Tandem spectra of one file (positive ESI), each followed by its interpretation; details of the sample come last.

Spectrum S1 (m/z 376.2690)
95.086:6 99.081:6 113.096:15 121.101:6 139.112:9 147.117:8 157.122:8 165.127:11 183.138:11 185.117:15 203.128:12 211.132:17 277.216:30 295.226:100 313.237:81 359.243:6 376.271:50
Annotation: Ion formula C19H38NO6+; adduct and structure open. Class: Fatty Acyls. Estimated probability 0.98. RT 13.0 min.

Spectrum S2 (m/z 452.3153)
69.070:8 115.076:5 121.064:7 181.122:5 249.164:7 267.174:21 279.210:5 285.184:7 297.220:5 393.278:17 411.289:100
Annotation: Tentative composition C29H42NO3+. Estimated probability 0.88. RT 13.0 min.

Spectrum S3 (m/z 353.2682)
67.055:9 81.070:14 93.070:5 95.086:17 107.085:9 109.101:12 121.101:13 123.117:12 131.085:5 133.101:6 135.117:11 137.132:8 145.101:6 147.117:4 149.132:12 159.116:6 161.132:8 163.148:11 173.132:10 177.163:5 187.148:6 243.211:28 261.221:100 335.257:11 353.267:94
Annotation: Ion formula C21H37O4+; adduct and structure open. Class: Fatty Acyls. Estimated probability 1.00. RT 13.8 min.

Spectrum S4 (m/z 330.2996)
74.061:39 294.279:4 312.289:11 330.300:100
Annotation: Ion formula C19H40NO3+; adduct and structure open. Estimated probability 1.00. RT 13.5 min.

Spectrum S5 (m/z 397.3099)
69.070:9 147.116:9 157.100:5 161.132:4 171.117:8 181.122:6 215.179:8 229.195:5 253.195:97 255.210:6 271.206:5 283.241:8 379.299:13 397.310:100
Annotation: Ion formula C27H41O2+; adduct and structure open. Estimated probability 1.00. RT 13.7 min.

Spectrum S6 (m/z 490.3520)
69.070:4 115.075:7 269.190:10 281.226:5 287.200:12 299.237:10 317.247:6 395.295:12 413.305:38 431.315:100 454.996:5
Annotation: Ion formula C29H48NO5+; adduct and structure open. Estimated probability 0.93. RT 13.5 min.

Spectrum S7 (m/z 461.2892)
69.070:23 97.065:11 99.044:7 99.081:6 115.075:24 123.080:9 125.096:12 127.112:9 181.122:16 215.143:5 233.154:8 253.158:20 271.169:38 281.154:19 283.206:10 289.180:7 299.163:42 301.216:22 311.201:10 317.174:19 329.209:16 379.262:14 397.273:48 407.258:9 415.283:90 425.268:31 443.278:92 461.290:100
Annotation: Ion formula C27H41O6+; adduct and structure open. Estimated probability 0.99. RT 13.6 min.

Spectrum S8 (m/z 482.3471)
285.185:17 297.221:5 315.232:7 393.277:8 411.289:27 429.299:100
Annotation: Likely formula C27H44O6 ([M+NH4]+, ion C27H48NO6+). Class: Steroids and steroid derivatives. Estimated probability 0.92. RT 13.0 min.
Possible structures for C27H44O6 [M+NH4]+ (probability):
Ecdysone, CC(C(O)CCC(C)(C)O)C1CCC2(O)C3=CC(=O)C4CC(O)C(O)CC4(C)C3CCC12C 13%
CC(=CCCC(C)C1CCC2C3C(O)C(O)C4CC(O)CCC4(C)C3CC(O)C12C)C(=O)O 4%
CC(CCCC(C)C1CCC2C3C(CCC12C)C1(C)CCC(O)(O)CC1=CC3(O)O)C(=O)O 3%
none of these 80%

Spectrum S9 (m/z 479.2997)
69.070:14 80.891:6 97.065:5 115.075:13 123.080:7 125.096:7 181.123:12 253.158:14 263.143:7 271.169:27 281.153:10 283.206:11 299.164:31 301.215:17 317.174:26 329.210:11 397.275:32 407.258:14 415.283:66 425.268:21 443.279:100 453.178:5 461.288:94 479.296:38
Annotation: Ion formula C27H43O7+; adduct and structure open. Estimated probability 0.99. RT 13.6 min.

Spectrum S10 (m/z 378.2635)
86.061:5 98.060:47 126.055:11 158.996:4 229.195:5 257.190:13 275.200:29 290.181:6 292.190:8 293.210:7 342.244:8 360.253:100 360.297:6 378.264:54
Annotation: Ion formula C22H36NO4+; adduct and structure open. Estimated probability 0.96. RT 13.8 min.

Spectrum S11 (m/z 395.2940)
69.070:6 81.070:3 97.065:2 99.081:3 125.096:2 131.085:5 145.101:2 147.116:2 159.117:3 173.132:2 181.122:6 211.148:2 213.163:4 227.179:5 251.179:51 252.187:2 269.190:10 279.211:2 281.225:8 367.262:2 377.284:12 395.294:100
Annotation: Ion formula C27H39O2+; adduct and structure open. Estimated probability 1.00. RT 13.4 min.

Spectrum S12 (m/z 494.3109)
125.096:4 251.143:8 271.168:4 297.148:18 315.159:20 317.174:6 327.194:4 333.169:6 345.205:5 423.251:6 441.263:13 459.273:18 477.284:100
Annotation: Likely formula C27H40O7 ([M+NH4]+, ion C27H44NO7+). Estimated probability 0.99. RT 13.1 min.

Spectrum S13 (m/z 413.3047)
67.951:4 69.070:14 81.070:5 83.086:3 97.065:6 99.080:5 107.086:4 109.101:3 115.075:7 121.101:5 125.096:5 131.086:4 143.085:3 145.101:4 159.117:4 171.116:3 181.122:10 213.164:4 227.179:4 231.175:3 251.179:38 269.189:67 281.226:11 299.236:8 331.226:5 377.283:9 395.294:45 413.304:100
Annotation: Ion formula C27H41O3+; adduct and structure open. Estimated probability 1.00. RT 13.4 min.

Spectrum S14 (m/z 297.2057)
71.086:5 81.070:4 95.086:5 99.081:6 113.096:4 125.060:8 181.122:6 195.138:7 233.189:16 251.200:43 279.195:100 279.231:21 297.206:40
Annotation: Ion formula C17H29O4+; adduct and structure open. Estimated probability 0.99. RT 13.4 min.

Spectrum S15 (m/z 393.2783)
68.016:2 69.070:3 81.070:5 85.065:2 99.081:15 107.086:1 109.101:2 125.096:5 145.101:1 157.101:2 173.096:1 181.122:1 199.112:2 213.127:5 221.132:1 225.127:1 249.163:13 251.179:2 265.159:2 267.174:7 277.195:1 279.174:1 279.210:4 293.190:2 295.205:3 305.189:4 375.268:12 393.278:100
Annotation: Ion formula C27H37O2+; adduct and structure open. Estimated probability 0.98. RT 13.0 min.

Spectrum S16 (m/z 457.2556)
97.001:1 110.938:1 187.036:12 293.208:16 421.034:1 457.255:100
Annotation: Likely formula C25H38O6 ([M+Na]+, ion C25H38NaO6+). Estimated probability 0.98. RT 13.6 min.

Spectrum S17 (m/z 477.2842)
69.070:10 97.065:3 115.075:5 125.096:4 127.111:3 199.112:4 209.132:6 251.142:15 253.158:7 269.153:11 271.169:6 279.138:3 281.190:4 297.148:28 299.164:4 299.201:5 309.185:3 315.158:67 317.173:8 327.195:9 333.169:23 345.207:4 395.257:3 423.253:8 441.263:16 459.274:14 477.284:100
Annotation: Ion formula C27H41O7+; adduct and structure open. Estimated probability 0.99. Possibly an in-source product of S12. RT 13.0 min.

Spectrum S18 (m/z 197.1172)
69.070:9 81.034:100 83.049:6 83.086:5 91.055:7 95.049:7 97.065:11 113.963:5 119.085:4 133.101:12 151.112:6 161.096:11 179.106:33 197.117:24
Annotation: Likely formula C11H16O3 ([M+H]+, ion C11H17O3+). Estimated probability 0.96. RT 13.9 min.
Possible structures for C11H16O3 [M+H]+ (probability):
7-(furan-2-yl)heptanoic acid, O=C(O)CCCCCCc1ccco1 (in silico) 15%
none of these 85%

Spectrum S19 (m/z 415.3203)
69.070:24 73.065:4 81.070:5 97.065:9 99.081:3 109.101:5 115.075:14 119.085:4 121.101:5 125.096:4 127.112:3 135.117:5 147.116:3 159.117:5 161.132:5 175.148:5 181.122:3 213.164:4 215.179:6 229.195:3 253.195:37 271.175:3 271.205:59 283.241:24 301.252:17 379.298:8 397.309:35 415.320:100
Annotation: Ion formula C27H43O3+; adduct and structure open. Estimated probability 1.00. RT 13.7 min.

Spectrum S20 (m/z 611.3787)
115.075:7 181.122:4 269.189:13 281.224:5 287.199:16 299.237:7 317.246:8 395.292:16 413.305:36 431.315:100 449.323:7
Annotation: Ion formula C33H55O10+; adduct and structure open. Class: Steroids and steroid derivatives. Estimated probability 0.98. RT 13.5 min.

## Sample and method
Species: Solanum
MS platform: Q Exactive Plus
Preparation in this study: Herbarium plant material extracted; LC-MS/MS on Q Exactive Plus in positive mode.
Method: positive mode, Q Exactive Plus
Material: herbarium plant specimen
Data set: RFA Herbarium Solanum samples 2018
